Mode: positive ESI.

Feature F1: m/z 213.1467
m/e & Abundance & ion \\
57.070 & 29 & C4H9+ \\
83.048 & 30 & C5H7O+ \\
85.067 & 25 &  \\
91.053 & 43 & C7H7+ \\
93.072 & 17 &  \\
97.064 & 16 & C6H9O+ \\
107.084 & 14 &  \\
111.044 & 100 & C6H7O2+ \\
121.100 & 14 & C9H13+ \\
125.059 & 32 & C7H9O2+ \\
125.096 & 13 & C8H13O+ \\
154.127 & 13 &  \\
163.112 & 24 & C11H15O+ \\
195.138 & 21 & C12H19O2+ \\
Call: Composition C12H21O3+; not identified further. Retention 16.5 min.
Structure candidates for C12H20O3 [M+H]+, most likely first: 7% 2-hexyl-4-methoxy-2,3-dihydropyran-6-one, CCCCCCC1CC(OC)=CC(=O)O1; 5% 3-hexylidene-4-methoxy-5-methyloxolan-2-one, CCCCCC=C1C(=O)OC(C)C1OC; 88% none of these

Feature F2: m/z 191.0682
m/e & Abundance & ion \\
77.038 & 16 & C6H5+ \\
91.054 & 37 & C7H7+ \\
102.046 & 30 & C8H6+• \\
107.049 & 13 & C7H7O+ \\
115.054 & 59 & C9H7+ \\
116.059 & 14 &  \\
121.065 & 60 & C8H9O+ \\
131.049 & 10 & C9H7O+ \\
145.064 & 29 & C10H9O+ \\
147.045 & 41 & C9H7O2+ \\
163.075 & 25 & C10H11O2+ \\
173.061 & 20 &  \\
176.046 & 88 & C10H8O3+• \\
191.070 & 100 & precursor \\
Call: Composition C11H11O3+; not identified further. Retention 7.2 min.

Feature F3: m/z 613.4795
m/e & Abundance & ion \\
81.070 & 10 & C6H9+ \\
93.069 & 11 & C7H9+ \\
95.085 & 18 & C7H11+ \\
107.085 & 13 & C8H11+ \\
109.101 & 11 & C8H13+ \\
119.086 & 15 & C9H11+ \\
121.101 & 14 & C9H13+ \\
123.117 & 11 & C9H15+ \\
133.102 & 13 & C10H13+ \\
135.117 & 13 & C10H15+ \\
147.116 & 11 & C11H15+ \\
261.220 & 12 & C18H29O+ \\
335.258 & 12 & C21H35O3+ \\
613.483 & 100 & precursor \\
Call: Composition C39H65O5+; not identified further. Class: Glycerolipids. Retention 22.7 min.

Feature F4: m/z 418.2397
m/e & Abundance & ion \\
55.056 & 17 &  \\
80.103 & 9 &  \\
83.048 & 14 & C5H7O+ \\
101.059 & 68 & C5H9O2+ \\
111.045 & 48 &  \\
129.054 & 40 & C6H9O3+ \\
183.100 & 26 & C10H15O3+ \\
184.100 & 9 &  \\
201.111 & 100 & C10H17O4+ \\
202.115 & 19 &  \\
255.160 & 9 & C14H23O4+ \\
329.158 & 20 & C16H25O7+ \\
401.217 & 31 & C20H33O8+ \\
402.222 & 11 &  \\
Call: Composition C20H36NO8+; not identified further. Retention 15.6 min.

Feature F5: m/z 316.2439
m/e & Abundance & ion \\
57.071 & 8 & C4H9+ \\
62.059 & 7 & C2H8NO+ \\
70.065 & 6 & C4H8N+ \\
72.045 & 15 & C3H6NO+ \\
75.026 & 6 &  \\
81.070 & 5 & C6H9+ \\
83.083 & 7 &  \\
93.957 & 6 &  \\
106.087 & 20 & C4H12NO2+ \\
116.071 & 100 & C5H10NO2+ \\
117.073 & 5 &  \\
134.082 & 30 & C5H12NO3+ \\
228.211 & 7 &  \\
236.888 & 6 &  \\
Call: Composition C17H34NO4+; not identified further. Retention 18.7 min.

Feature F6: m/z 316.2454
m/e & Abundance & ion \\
70.064 & 12 & C4H8N+ \\
88.077 & 7 & C4H10NO+ \\
106.085 & 25 & C4H12NO2+ \\
116.070 & 100 & C5H10NO2+ \\
117.074 & 7 &  \\
134.081 & 52 & C5H12NO3+ \\
Call: Composition C17H34NO4+; not identified further. Retention 18.8 min.

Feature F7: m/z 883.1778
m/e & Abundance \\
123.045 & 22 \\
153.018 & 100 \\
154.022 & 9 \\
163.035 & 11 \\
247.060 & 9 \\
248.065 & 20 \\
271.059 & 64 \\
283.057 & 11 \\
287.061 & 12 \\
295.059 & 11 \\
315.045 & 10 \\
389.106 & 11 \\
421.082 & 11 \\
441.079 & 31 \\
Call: No confident match or formula. Retention 8.3 min.

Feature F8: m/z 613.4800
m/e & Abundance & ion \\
81.069 & 10 & C6H9+ \\
83.086 & 8 & C6H11+ \\
93.069 & 8 & C7H9+ \\
95.085 & 19 & C7H11+ \\
109.101 & 14 & C8H13+ \\
121.101 & 11 & C9H13+ \\
123.117 & 11 & C9H15+ \\
133.101 & 12 & C10H13+ \\
135.116 & 12 & C10H15+ \\
145.101 & 11 & C11H13+ \\
149.133 & 9 & C11H17+ \\
173.133 & 9 & C13H17+ \\
261.221 & 10 & C18H29O+ \\
613.483 & 100 & precursor \\
Call: Composition C39H65O5+; not identified further. Class: Glycerolipids. Retention 22.9 min.

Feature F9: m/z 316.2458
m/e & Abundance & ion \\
45.035 & 5 &  \\
88.076 & 6 &  \\
106.086 & 11 &  \\
116.070 & 100 & C5H10NO2+ \\
117.072 & 5 &  \\
134.081 & 25 & C5H12NO3+ \\
Call: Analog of GABA-C12:0 (CCCCCCCCCCCC(=O)NCCCC(=O)O); mass difference +30.0106, +CH2O. (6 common, 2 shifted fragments) Likely C17H33NO4, observed as [M+H]+. The link is tentative. Retention 18.8 min.

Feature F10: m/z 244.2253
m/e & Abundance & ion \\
45.034 & 12 & C2H5O+ \\
52.940 & 6 &  \\
57.070 & 25 & C4H9+ \\
62.060 & 100 & C2H8NO+ \\
63.062 & 6 &  \\
67.055 & 12 & C5H7+ \\
67.063 & 13 &  \\
71.089 & 7 &  \\
71.101 & 7 &  \\
72.089 & 8 &  \\
73.094 & 7 &  \\
82.073 & 8 &  \\
95.085 & 8 & C7H11+ \\
97.103 & 6 &  \\
Call: Fragments are those of a N-acylethanolamine. Mass fits NAE 12:0, C14H29NO2, as [M+H]+. The spectrum gives chain length, not branching or attachment site. Retention 16.5 min.

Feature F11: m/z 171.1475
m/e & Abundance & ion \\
46.065 & 65 & C2H8N+ \\
55.054 & 36 & C4H7+ \\
72.043 & 100 & C3H6NO+ \\
73.047 & 12 &  \\
73.937 & 5 &  \\
83.087 & 22 &  \\
83.100 & 6 &  \\
88.949 & 7 &  \\
89.070 & 71 & C3H9N2O+ \\
90.073 & 5 &  \\
125.959 & 8 &  \\
130.968 & 8 &  \\
148.977 & 6 &  \\
171.149 & 21 & precursor \\
Call: Ion C9H19N2O+, likely [M+H]+ of C9H18N2O; structure open. Class: Organic carbonic acids and derivatives. Retention 8.7 min.
Structure candidates for C9H18N2O [M+H]+, most likely first: 38% 3-Cyclohexyl-1,1-dimethylurea, CN(C)C(=O)NC1CCCCC1; 62% none of these

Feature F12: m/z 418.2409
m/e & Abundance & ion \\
55.054 & 37 & C4H7+ \\
73.065 & 14 & C4H9O+ \\
83.049 & 26 & C5H7O+ \\
101.059 & 77 & C5H9O2+ \\
111.043 & 100 & C6H7O2+ \\
112.047 & 15 &  \\
129.054 & 55 & C6H9O3+ \\
183.102 & 17 & C10H15O3+ \\
201.112 & 90 & C10H17O4+ \\
255.159 & 14 & C14H23O4+ \\
329.155 & 10 &  \\
401.217 & 75 & C20H33O8+ \\
401.315 & 11 &  \\
402.221 & 15 &  \\
Call: Composition C20H36NO8+; not identified further. Retention 15.6 min.

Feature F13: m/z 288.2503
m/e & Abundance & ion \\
57.069 & 14 & C4H9+ \\
70.064 & 6 & C4H8N+ \\
71.084 & 8 &  \\
81.071 & 6 &  \\
88.075 & 51 & C4H10NO+ \\
95.084 & 8 & C7H11+ \\
99.121 & 6 &  \\
106.086 & 100 & C4H12NO2+ \\
115.979 & 6 &  \\
125.132 & 7 & C9H17+ \\
135.045 & 8 &  \\
211.863 & 6 &  \\
227.201 & 17 & C14H27O2+ \\
227.879 & 7 &  \\
Call: [M+H]+ of C16H33NO3: Lauryl diethanolamide, CCCCCCCCCCCC(=O)N(CCO)CCO, or an isomer much like it. Retention 16.1 min.
Structure candidates for C16H33NO3 [M+H]+, most likely first: 15% Lauryl diethanolamide, CCCCCCCCCCCC(=O)N(CCO)CCO; 85% none of these

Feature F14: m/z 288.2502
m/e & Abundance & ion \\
55.055 & 5 & C4H7+ \\
57.069 & 6 & C4H9+ \\
68.050 & 5 & C4H6N+ \\
70.064 & 9 & C4H8N+ \\
82.049 & 5 &  \\
87.998 & 5 &  \\
88.076 & 63 & C4H10NO+ \\
106.086 & 100 & C4H12NO2+ \\
107.087 & 6 &  \\
227.200 & 11 & C14H27O2+ \\
Call: [M+H]+ of C16H33NO3: Lauryl diethanolamide, CCCCCCCCCCCC(=O)N(CCO)CCO, or an isomer much like it. Class: Fatty Acyls. Retention 16.1 min.
Structure candidates for C16H33NO3 [M+H]+, most likely first: 15% Lauryl diethanolamide, CCCCCCCCCCCC(=O)N(CCO)CCO; 85% none of these

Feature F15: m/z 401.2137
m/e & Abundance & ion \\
55.054 & 23 & C4H7+ \\
83.051 & 7 &  \\
84.052 & 16 &  \\
101.060 & 43 & C5H9O2+ \\
111.044 & 47 & C6H7O2+ \\
129.054 & 53 & C6H9O3+ \\
130.059 & 8 &  \\
147.065 & 13 & C6H11O4+ \\
183.100 & 18 & C10H15O3+ \\
201.113 & 100 & C10H17O4+ \\
208.886 & 8 &  \\
255.163 & 7 &  \\
325.815 & 11 &  \\
386.057 & 10 &  \\
Call: Composition C20H33O8+; not identified further. Retention 15.6 min.

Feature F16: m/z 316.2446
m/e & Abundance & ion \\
57.069 & 4 & C4H9+ \\
72.042 & 5 &  \\
72.055 & 5 &  \\
88.076 & 7 & C4H10NO+ \\
106.086 & 11 & C4H12NO2+ \\
109.959 & 9 &  \\
116.070 & 100 & C5H10NO2+ \\
117.076 & 6 &  \\
123.115 & 5 &  \\
134.081 & 16 & C5H12NO3+ \\
135.082 & 5 &  \\
251.882 & 4 &  \\
Call: Composition C17H34NO4+; not identified further. Retention 18.7 min.

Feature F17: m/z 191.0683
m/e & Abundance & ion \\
77.039 & 18 & C6H5+ \\
91.054 & 45 & C7H7+ \\
102.046 & 42 & C8H6+• \\
105.044 & 14 &  \\
115.054 & 42 & C9H7+ \\
116.060 & 14 &  \\
121.064 & 45 & C8H9O+ \\
145.064 & 31 & C10H9O+ \\
147.043 & 27 & C9H7O2+ \\
149.058 & 15 & C9H9O2+ \\
163.075 & 34 & C10H11O2+ \\
173.059 & 25 & C11H9O2+ \\
176.047 & 67 & C10H8O3+• \\
191.070 & 100 & precursor \\
Call: Composition C11H11O3+; not identified further. Retention 7.2 min.

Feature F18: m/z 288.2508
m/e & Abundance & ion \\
45.035 & 7 &  \\
57.071 & 10 & C4H9+ \\
70.064 & 5 & C4H8N+ \\
85.099 & 6 &  \\
88.075 & 66 & C4H10NO+ \\
95.087 & 9 &  \\
106.086 & 100 & C4H12NO2+ \\
227.199 & 16 & C14H27O2+ \\
Call: Level 2: Lauryl diethanolamide | C16H33NO3 | [M+H]+ | O=C(CCCCCCCCCCC)N(CCO)CCO Chain, branch and double-bond positions are not determined. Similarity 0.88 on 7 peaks. Retention 16.1 min.

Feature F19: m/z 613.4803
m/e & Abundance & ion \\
81.069 & 23 & C6H9+ \\
95.085 & 16 & C7H11+ \\
109.101 & 22 & C8H13+ \\
121.101 & 8 & C9H13+ \\
123.116 & 8 & C9H15+ \\
133.100 & 7 & C10H13+ \\
135.116 & 14 & C10H15+ \\
147.115 & 7 &  \\
149.133 & 11 & C11H17+ \\
173.134 & 8 &  \\
259.205 & 9 & C18H27O+ \\
335.257 & 9 & C21H35O3+ \\
337.275 & 8 & C21H37O3+ \\
613.482 & 100 & precursor \\
Call: Composition C39H65O5+; not identified further. Retention 22.5 min.

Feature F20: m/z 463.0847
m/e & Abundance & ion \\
85.028 & 12 & C4H5O2+ \\
107.048 & 4 &  \\
131.031 & 7 &  \\
159.028 & 6 & C6H7O5+ \\
287.054 & 100 & C15H11O6+ \\
288.060 & 21 &  \\
Call: Level 3: C21H18O12 | [M+H]+ | Kaempferol 3-glucuronide or isomer | O=C(O)C1OC(Oc2c(-c3ccc(O)cc3)oc3cc(O)cc(O)c3c2=O)C(O)C(O)C1O. Retention 7.7 min.

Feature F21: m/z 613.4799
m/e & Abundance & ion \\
81.069 & 15 & C6H9+ \\
93.068 & 14 & C7H9+ \\
95.086 & 12 & C7H11+ \\
107.087 & 18 & C8H11+ \\
109.101 & 11 & C8H13+ \\
119.085 & 10 & C9H11+ \\
133.101 & 12 & C10H13+ \\
135.116 & 11 & C10H15+ \\
147.116 & 14 & C11H15+ \\
149.133 & 9 & C11H17+ \\
161.132 & 10 & C12H17+ \\
173.131 & 9 & C13H17+ \\
259.204 & 14 & C18H27O+ \\
613.483 & 100 & precursor \\
Call: Composition C39H65O5+; not identified further. Class: Glycerolipids. Retention 22.5 min.

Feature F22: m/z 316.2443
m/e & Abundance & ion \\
69.883 & 5 &  \\
70.066 & 6 &  \\
72.042 & 9 &  \\
106.086 & 17 & C4H12NO2+ \\
108.973 & 6 &  \\
116.070 & 100 & C5H10NO2+ \\
116.093 & 10 &  \\
134.080 & 35 & C5H12NO3+ \\
134.108 & 6 &  \\
135.086 & 6 &  \\
140.116 & 7 &  \\
151.075 & 5 & C9H11O2+ \\
158.889 & 4 &  \\
188.948 & 5 &  \\
Call: Composition C17H34NO4+; not identified further. Retention 18.7 min.

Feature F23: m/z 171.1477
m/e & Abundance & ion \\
46.065 & 100 & C2H8N+ \\
55.055 & 39 & C4H7+ \\
72.044 & 41 & C3H6NO+ \\
83.086 & 13 & C6H11+ \\
89.070 & 53 & C3H9N2O+ \\
125.961 & 7 &  \\
171.151 & 6 &  \\
Call: Ion C9H19N2O+, likely [M+H]+ of C9H18N2O; structure open. Retention 8.7 min.
Structure candidates for C9H18N2O [M+H]+, most likely first: 38% 3-Cyclohexyl-1,1-dimethylurea, CN(C)C(=O)NC1CCCCC1; 62% none of these

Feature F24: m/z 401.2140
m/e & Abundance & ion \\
55.054 & 22 & C4H7+ \\
83.053 & 13 &  \\
91.052 & 10 &  \\
101.058 & 32 &  \\
105.077 & 8 &  \\
111.045 & 45 & C6H7O2+ \\
129.053 & 59 & C6H9O3+ \\
147.067 & 20 &  \\
183.101 & 22 & C10H15O3+ \\
201.112 & 100 & C10H17O4+ \\
202.114 & 12 &  \\
268.073 & 7 &  \\
301.252 & 7 &  \\
401.215 & 8 & precursor \\
Call: Composition C20H33O8+; not identified further. Class: Carboxylic acids and derivatives. Retention 15.6 min.

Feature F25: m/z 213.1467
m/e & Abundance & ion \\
55.056 & 25 &  \\
57.070 & 17 & C4H9+ \\
69.071 & 15 & C5H9+ \\
93.068 & 18 &  \\
105.045 & 13 &  \\
105.069 & 16 & C8H9+ \\
111.044 & 100 & C6H7O2+ \\
112.046 & 14 &  \\
125.061 & 29 &  \\
135.080 & 28 & C9H11O+ \\
135.116 & 20 & C10H15+ \\
145.102 & 22 &  \\
163.112 & 14 & C11H15O+ \\
181.122 & 23 & C11H17O2+ \\
Call: Ion C12H21O3+, likely [M+H]+ of C12H20O3; structure open. Retention 16.5 min.

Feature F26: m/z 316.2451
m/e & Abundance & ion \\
70.066 & 6 & C4H8N+ \\
88.074 & 11 & C4H10NO+ \\
88.094 & 5 &  \\
106.085 & 15 & C4H12NO2+ \\
116.070 & 100 & C5H10NO2+ \\
117.073 & 6 &  \\
134.081 & 17 & C5H12NO3+ \\
Call: Composition C17H34NO4+; not identified further. Retention 18.7 min.

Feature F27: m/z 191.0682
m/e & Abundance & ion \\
91.054 & 36 & C7H7+ \\
102.046 & 37 & C8H6+• \\
115.054 & 50 & C9H7+ \\
121.064 & 58 & C8H9O+ \\
131.049 & 19 & C9H7O+ \\
145.064 & 38 & C10H9O+ \\
147.043 & 39 & C9H7O2+ \\
148.050 & 19 &  \\
161.058 & 18 & C10H9O2+ \\
163.076 & 42 & C10H11O2+ \\
173.059 & 20 & C11H9O2+ \\
176.047 & 100 & C10H8O3+• \\
177.050 & 19 &  \\
191.070 & 98 & precursor \\
Call: Composition C11H11O3+; not identified further. Retention 7.2 min.

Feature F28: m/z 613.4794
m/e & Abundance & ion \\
69.070 & 7 & C5H9+ \\
81.069 & 16 & C6H9+ \\
93.069 & 18 & C7H9+ \\
95.085 & 20 & C7H11+ \\
107.085 & 18 & C8H11+ \\
109.101 & 14 & C8H13+ \\
121.102 & 10 & C9H13+ \\
123.116 & 10 & C9H15+ \\
133.101 & 16 & C10H13+ \\
147.116 & 9 & C11H15+ \\
187.148 & 7 & C14H19+ \\
261.222 & 13 & C18H29O+ \\
335.256 & 7 & C21H35O3+ \\
613.482 & 100 & precursor \\
Call: Composition C39H65O5+; not identified further. Retention 22.7 min.

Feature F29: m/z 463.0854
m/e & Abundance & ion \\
83.013 & 6 &  \\
85.029 & 16 & C4H5O2+ \\
95.014 & 12 &  \\
97.028 & 13 &  \\
107.051 & 5 &  \\
111.091 & 9 &  \\
113.022 & 13 & C5H5O3+ \\
153.017 & 7 & C7H5O4+ \\
159.029 & 17 & C6H7O5+ \\
165.016 & 5 &  \\
231.065 & 5 &  \\
287.056 & 100 & C15H11O6+ \\
288.064 & 5 &  \\
341.102 & 5 &  \\
Call: C21H18O12, [M+H]+: Kaempferol 3-glucuronide or an isomer (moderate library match). O=C(O)C1OC(Oc2c(-c3ccc(O)cc3)oc3cc(O)cc(O)c3c2=O)C(O)C(O)C1O. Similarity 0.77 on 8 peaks. Retention 7.7 min.

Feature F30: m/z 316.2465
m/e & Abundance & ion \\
51.016 & 5 &  \\
71.068 & 5 &  \\
71.086 & 5 & C5H11+ \\
72.044 & 7 & C3H6NO+ \\
88.075 & 12 & C4H10NO+ \\
106.085 & 29 & C4H12NO2+ \\
116.069 & 100 & C5H10NO2+ \\
117.075 & 13 &  \\
133.822 & 5 &  \\
134.081 & 44 & C5H12NO3+ \\
135.079 & 5 & C9H11O+ \\
167.831 & 5 &  \\
184.174 & 4 &  \\
273.072 & 5 &  \\
Call: Composition C17H34NO4+; not identified further. Retention 18.7 min.

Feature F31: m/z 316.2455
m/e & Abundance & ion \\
70.065 & 6 & C4H8N+ \\
72.045 & 10 & C3H6NO+ \\
88.075 & 15 & C4H10NO+ \\
106.085 & 17 & C4H12NO2+ \\
116.070 & 100 & C5H10NO2+ \\
134.082 & 31 & C5H12NO3+ \\
Call: Composition C17H34NO4+; not identified further. Class: Fatty Acyls. Retention 18.8 min.

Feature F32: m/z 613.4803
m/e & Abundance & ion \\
81.069 & 23 & C6H9+ \\
93.069 & 14 & C7H9+ \\
95.085 & 19 & C7H11+ \\
107.084 & 11 & C8H11+ \\
109.100 & 13 & C8H13+ \\
119.086 & 10 & C9H11+ \\
123.116 & 9 & C9H15+ \\
135.116 & 17 & C10H15+ \\
145.100 & 10 &  \\
147.117 & 11 & C11H15+ \\
149.132 & 11 & C11H17+ \\
159.115 & 10 & C12H15+ \\
161.132 & 14 & C12H17+ \\
613.482 & 100 & precursor \\
Call: Composition C39H65O5+; not identified further. Retention 22.7 min.

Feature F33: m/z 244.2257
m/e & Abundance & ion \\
55.053 & 9 & C4H7+ \\
57.072 & 28 &  \\
61.931 & 17 &  \\
62.061 & 100 & C2H8NO+ \\
83.084 & 9 &  \\
85.027 & 9 & C4H5O2+ \\
109.100 & 7 & C8H13+ \\
227.192 & 8 &  \\
Call: [M+H]+ of NAE 12:0, C14H29NO2 (rule-based lipid annotation). The spectrum gives chain length, not branching or attachment site. Retention 16.5 min.

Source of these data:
Species: Nepenthes x ventrata
Acquired on: Bruker Daltonics maXis series
Treatment: fed Drosophila melanogaster
Material: leaf blade
Extract: polar (methanol buffer)
Method: diluted 1:10 injection, positive mode
Time: 72 h
Study: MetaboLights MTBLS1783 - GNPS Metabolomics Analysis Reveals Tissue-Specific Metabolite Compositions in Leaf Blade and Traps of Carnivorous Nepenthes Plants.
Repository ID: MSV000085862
